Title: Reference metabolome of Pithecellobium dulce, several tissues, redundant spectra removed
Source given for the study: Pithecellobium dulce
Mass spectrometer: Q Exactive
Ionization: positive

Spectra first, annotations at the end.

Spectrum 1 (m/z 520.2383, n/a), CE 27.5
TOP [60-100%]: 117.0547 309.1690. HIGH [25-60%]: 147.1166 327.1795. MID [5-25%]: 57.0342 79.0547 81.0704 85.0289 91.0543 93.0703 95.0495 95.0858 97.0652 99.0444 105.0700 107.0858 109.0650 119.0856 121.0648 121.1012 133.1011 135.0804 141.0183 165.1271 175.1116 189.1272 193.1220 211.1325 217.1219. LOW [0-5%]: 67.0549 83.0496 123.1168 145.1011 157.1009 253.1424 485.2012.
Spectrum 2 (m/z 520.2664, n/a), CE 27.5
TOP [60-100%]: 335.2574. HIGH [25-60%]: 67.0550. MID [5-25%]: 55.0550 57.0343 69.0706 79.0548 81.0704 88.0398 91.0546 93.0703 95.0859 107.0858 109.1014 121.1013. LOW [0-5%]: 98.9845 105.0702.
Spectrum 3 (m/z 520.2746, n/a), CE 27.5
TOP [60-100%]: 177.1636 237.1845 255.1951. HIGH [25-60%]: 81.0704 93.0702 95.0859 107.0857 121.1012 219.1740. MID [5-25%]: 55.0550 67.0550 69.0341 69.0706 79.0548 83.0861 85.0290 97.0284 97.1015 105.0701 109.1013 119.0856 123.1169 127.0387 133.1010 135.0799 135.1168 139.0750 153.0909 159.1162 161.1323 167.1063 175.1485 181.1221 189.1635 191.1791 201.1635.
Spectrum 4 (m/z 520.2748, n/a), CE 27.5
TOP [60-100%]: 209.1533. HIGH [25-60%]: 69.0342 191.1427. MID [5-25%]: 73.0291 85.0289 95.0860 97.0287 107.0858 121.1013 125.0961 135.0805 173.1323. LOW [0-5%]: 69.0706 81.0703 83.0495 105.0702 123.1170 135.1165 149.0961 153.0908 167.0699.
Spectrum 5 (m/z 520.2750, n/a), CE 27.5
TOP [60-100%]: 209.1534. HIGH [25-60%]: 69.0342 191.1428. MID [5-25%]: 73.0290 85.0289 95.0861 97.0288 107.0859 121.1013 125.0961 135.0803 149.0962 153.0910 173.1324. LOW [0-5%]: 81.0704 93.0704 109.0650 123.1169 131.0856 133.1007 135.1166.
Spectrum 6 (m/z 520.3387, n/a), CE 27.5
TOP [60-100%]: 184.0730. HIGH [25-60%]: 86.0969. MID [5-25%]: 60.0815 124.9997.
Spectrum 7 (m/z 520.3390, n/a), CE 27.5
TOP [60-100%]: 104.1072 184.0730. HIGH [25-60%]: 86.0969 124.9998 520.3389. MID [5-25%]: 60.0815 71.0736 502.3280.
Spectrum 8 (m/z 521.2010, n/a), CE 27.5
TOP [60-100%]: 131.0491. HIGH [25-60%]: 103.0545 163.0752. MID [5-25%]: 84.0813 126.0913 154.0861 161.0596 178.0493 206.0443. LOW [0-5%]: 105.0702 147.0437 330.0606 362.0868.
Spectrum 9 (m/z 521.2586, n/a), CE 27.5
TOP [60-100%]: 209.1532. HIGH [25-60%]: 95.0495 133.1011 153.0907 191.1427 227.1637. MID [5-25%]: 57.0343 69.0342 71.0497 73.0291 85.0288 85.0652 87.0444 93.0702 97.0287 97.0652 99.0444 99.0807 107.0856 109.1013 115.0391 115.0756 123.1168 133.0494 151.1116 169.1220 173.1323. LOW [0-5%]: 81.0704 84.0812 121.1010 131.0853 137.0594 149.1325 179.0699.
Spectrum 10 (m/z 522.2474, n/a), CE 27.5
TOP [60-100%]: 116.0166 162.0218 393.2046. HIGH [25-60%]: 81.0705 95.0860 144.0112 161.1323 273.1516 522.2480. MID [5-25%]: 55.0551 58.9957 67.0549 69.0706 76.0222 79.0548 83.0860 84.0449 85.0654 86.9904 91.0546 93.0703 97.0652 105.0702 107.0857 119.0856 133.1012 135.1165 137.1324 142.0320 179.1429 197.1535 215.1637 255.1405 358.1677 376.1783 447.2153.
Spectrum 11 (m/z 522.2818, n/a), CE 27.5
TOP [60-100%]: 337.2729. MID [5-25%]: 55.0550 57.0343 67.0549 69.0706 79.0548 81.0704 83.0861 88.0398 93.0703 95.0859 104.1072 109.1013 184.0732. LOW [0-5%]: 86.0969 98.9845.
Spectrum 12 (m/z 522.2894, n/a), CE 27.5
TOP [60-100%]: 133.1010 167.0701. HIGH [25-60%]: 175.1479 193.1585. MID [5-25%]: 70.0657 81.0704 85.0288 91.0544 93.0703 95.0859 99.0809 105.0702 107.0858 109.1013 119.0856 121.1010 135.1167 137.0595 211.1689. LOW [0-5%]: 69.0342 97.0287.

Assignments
1 (520.2383): C23H38NO12+; most likely C23H34O12 as [M+NH4]+. No structure assigned.
Peaks: 485.2012: C23H33O11+ loss of H2O + NH3 | 327.1795: C17H27O6+ loss of C6H11NO6 | 309.1690: C17H25O5+ | 217.1219: C14H17O2+ | 211.1325: C12H19O3+ | 193.1220: C12H17O2+ | 189.1272: C13H17O+ | 175.1116: C12H15O+ | 165.1271: C11H17O+ | 157.1009: C12H13+ | 147.1166: C11H15+ | 145.1011: C11H13+ | 141.0183: C6H5O4+ | 135.0804: C9H11O+ | 133.1011: C10H13+ | 123.1168: C9H15+ | 121.1012: C9H13+ | 121.0648: C8H9O+ | 119.0856: C9H11+ | 117.0547: C5H9O3+ | 109.0650: C7H9O+ | 107.0858: C8H11+ | 105.0700: C8H9+ | 99.0444: C5H7O2+ | 97.0652: C6H9O+ | 95.0858: C7H11+ | 95.0495: C6H7O+ | 93.0703: C7H9+ | 91.0543: C7H7+ | 85.0289: C4H5O2+ | 83.0496: C5H7O+ | 81.0704: C6H9+ | 79.0547: C6H7+ | 67.0549: C5H7+ | 57.0342: C3H5O+
2 (520.2664): Composition C24H43NO9P+; not identified further. Class: Glycerophospholipids.
Peaks: 335.2574: C21H35O3+ loss of C3H8NO6P | 121.1013: C9H13+ | 109.1014: C8H13+ | 107.0858: C8H11+ | 105.0702: C8H9+ | 98.9845: H4O4P+ | 95.0859: C7H11+ | 93.0703: C7H9+ | 91.0546: C7H7+ | 88.0398: C3H6NO2+ | 81.0704: C6H9+ | 79.0548: C6H7+ | 69.0706: C5H9+ | 67.0550: C5H7+ | 57.0343: C3H5O+ | 55.0550: C4H7+
3 (520.2746): C24H42NO11+; most likely C24H38O11 as [M+NH4]+. No structure assigned. Estimated probability 0.94.
Peaks: 255.1951: C15H27O3+ | 237.1845: C15H25O2+ | 219.1740: C15H23O+ | 201.1635: C15H21+ | 191.1791: C14H23+ | 189.1635: C14H21+ | 181.1221: C11H17O2+ | 177.1636: C13H21+ | 175.1485: C13H19+ | 167.1063: C10H15O2+ | 161.1323: C12H17+ | 159.1162: C12H15+ | 153.0909: C9H13O2+ | 139.0750: C8H11O2+ | 135.1168: C10H15+ | 135.0799: C9H11O+ | 133.1010: C10H13+ | 127.0387: C6H7O3+ | 123.1169: C9H15+ | 121.1012: C9H13+ | 119.0856: C9H11+ | 109.1013: C8H13+ | 107.0857: C8H11+ | 105.0701: C8H9+ | 97.1015: C7H13+ | 97.0284: C5H5O2+ | 95.0859: C7H11+ | 93.0702: C7H9+ | 85.0290: C4H5O2+ | 83.0861: C6H11+ | 81.0704: C6H9+ | 79.0548: C6H7+ | 69.0706: C5H9+ | 69.0341: C4H5O+ | 67.0550: C5H7+ | 55.0550: C4H7+
4 (520.2748): Level 3: related to the [M+NH4]+ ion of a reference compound, CC(C=CC1(O)C(C)CC(=O)CC1(C)C)OC1OC(COC2OCC(O)C(O)C2O)C(O)C(O)C1O, with -H2O (-18.0106 Da). 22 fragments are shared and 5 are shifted. Ion formula C24H42NO11+. The formula is firmer than the structure.
Peaks: 209.1533: C13H21O2+ | 191.1427: C13H19O+ | 173.1323: C13H17+ | 153.0908: C9H13O2+ | 135.1165: C10H15+ | 135.0805: C9H11O+ | 125.0961: C8H13O+ | 121.1013: C9H13+ | 107.0858: C8H11+ | 97.0287: C5H5O2+ | 95.0860: C7H11+ | 85.0289: C4H5O2+ | 83.0495: C5H7O+ | 81.0703: C6H9+ | 69.0706: C5H9+ | 69.0342: C4H5O+
5 (520.2750): Level 3: related to the [M+NH4]+ ion of a known compound, CC(C=CC1(O)C(C)CC(=O)CC1(C)C)OC1OC(COC2OCC(O)C(O)C2O)C(O)C(O)C1O, with -H2O (-18.0106 Da). (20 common, 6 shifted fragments) Ion formula C24H42NO11+. The scaffold is a hypothesis.
Peaks: 209.1534: C13H21O2+ | 191.1428: C13H19O+ | 173.1324: C13H17+ | 153.0910: C9H13O2+ | 135.1166: C10H15+ | 135.0803: C9H11O+ | 133.1007: C10H13+ | 125.0961: C8H13O+ | 121.1013: C9H13+ | 109.0650: C7H9O+ | 107.0859: C8H11+ | 97.0288: C5H5O2+ | 95.0861: C7H11+ | 93.0704: C7H9+ | 85.0289: C4H5O2+ | 81.0704: C6H9+ | 69.0342: C4H5O+
6 (520.3387): [M+H]+ of LPC 18:2, C26H50NO7P (rule-based lipid annotation).
Peaks: 184.0730: C5H15NO4P+ | 124.9997: C2H6O4P+ | 86.0969: C5H12N+ | 60.0815: C3H10N+
7 (520.3390): lysophosphatidylcholine; LPC 18:2; C26H50NO7P; [M+H]+.
Peaks: 520.3389: C26H51NO7P+ precursor | 502.3280: C26H49NO6P+ loss of H2O | 184.0730: C5H15NO4P+ | 124.9998: C2H6O4P+ | 104.1072: C5H14NO+ | 86.0969: C5H12N+ | 60.0815: C3H10N+
8 (521.2010): The ion is best explained as C26H33O11+.
Peaks: 163.0752: C10H11O2+ | 161.0596: C10H9O2+ | 147.0437: C9H7O2+ | 131.0491: C9H7O+ | 105.0702: C8H9+ | 103.0545: C8H7+
9 (521.2586): Composition C24H41O12+; not identified further. Estimated probability 1.00.
Peaks: 227.1637: C13H23O3+ | 209.1532: C13H21O2+ | 191.1427: C13H19O+ | 179.0699: C10H11O3+ | 173.1323: C13H17+ | 169.1220: C10H17O2+ | 153.0907: C9H13O2+ | 151.1116: C10H15O+ | 149.1325: C11H17+ | 137.0594: C8H9O2+ | 133.1011: C10H13+ | 133.0494: C5H9O4+ | 131.0853: C10H11+ | 123.1168: C9H15+ | 121.1010: C9H13+ | 115.0756: C6H11O2+ | 115.0391: C5H7O3+ | 109.1013: C8H13+ | 107.0856: C8H11+ | 99.0807: C6H11O+ | 99.0444: C5H7O2+ | 97.0652: C6H9O+ | 97.0287: C5H5O2+ | 95.0495: C6H7O+ | 93.0702: C7H9+ | 87.0444: C4H7O2+ | 85.0652: C5H9O+ | 85.0288: C4H5O2+ | 81.0704: C6H9+ | 73.0291: C3H5O2+ | 71.0497: C4H7O+ | 69.0342: C4H5O+ | 57.0343: C3H5O+
10 (522.2474): C22H40N3O9S+; most likely C22H39N3O9S as [M+H]+. No structure assigned. Class: Carboxylic acids and derivatives. Estimated probability 0.97.
Chance of each structure for C22H39N3O9S [M+H]+: NC(CCC(=O)NC(CSC(CCCCCCCCCO)CC(=O)O)C(=O)NCC(=O)O)C(=O)O (in silico), p=0.17 | something else, p=0.83
Peaks: 522.2480: C22H40N3O9S+ precursor | 447.2153: C20H35N2O7S+ loss of C2H5NO2 | 393.2046: C17H33N2O6S+ loss of C5H7NO3 | 376.1783: C17H30NO6S+ loss of C5H10N2O3 | 358.1677: C17H28NO5S+ loss of C5H12N2O4 | 273.1516: C14H25O3S+ | 215.1637: C12H23O3+ | 197.1535: C12H21O2+ | 179.1429: C12H19O+ | 162.0218: C5H8NO3S+ | 161.1323: C12H17+ | 144.0112: C5H6NO2S+ | 142.0320: C6H8NOS+ | 137.1324: C10H17+ | 135.1165: C10H15+ | 133.1012: C10H13+ | 119.0856: C9H11+ | 116.0166: C4H6NOS+ | 107.0857: C8H11+ | 105.0702: C8H9+ | 97.0652: C6H9O+ | 95.0860: C7H11+ | 93.0703: C7H9+ | 91.0546: C7H7+ | 86.9904: C3H3OS+ | 85.0654: C5H9O+ | 84.0449: C4H6NO+ | 83.0860: C6H11+ | 81.0705: C6H9+ | 79.0548: C6H7+ | 76.0222: C2H6NS+ | 69.0706: C5H9+ | 67.0549: C5H7+ | 58.9957: C2H3S+ | 55.0551: C4H7+
11 (522.2818): Composition C24H45NO9P+; not identified further. Class: Glycerophospholipids.
Peaks: 337.2729: C21H37O3+ loss of C3H8NO6P | 184.0732: C5H15NO4P+ | 109.1013: C8H13+ | 104.1072: C5H14NO+ | 98.9845: H4O4P+ | 95.0859: C7H11+ | 93.0703: C7H9+ | 88.0398: C3H6NO2+ | 86.0969: C5H12N+ | 83.0861: C6H11+ | 81.0704: C6H9+ | 79.0548: C6H7+ | 69.0706: C5H9+ | 67.0549: C5H7+ | 57.0343: C3H5O+ | 55.0550: C4H7+
12 (522.2894): C24H44NO11+; most likely C24H40O11 as [M+NH4]+. No structure assigned.
Peaks: 211.1689: C13H23O2+ | 193.1585: C13H21O+ | 175.1479: C13H19+ | 167.0701: C9H11O3+ | 137.0595: C8H9O2+ | 135.1167: C10H15+ | 133.1010: C10H13+ | 121.1010: C9H13+ | 119.0856: C9H11+ | 109.1013: C8H13+ | 107.0858: C8H11+ | 105.0702: C8H9+ | 99.0809: C6H11O+ | 97.0287: C5H5O2+ | 95.0859: C7H11+ | 93.0703: C7H9+ | 91.0544: C7H7+ | 85.0288: C4H5O2+ | 81.0704: C6H9+ | 69.0342: C4H5O+
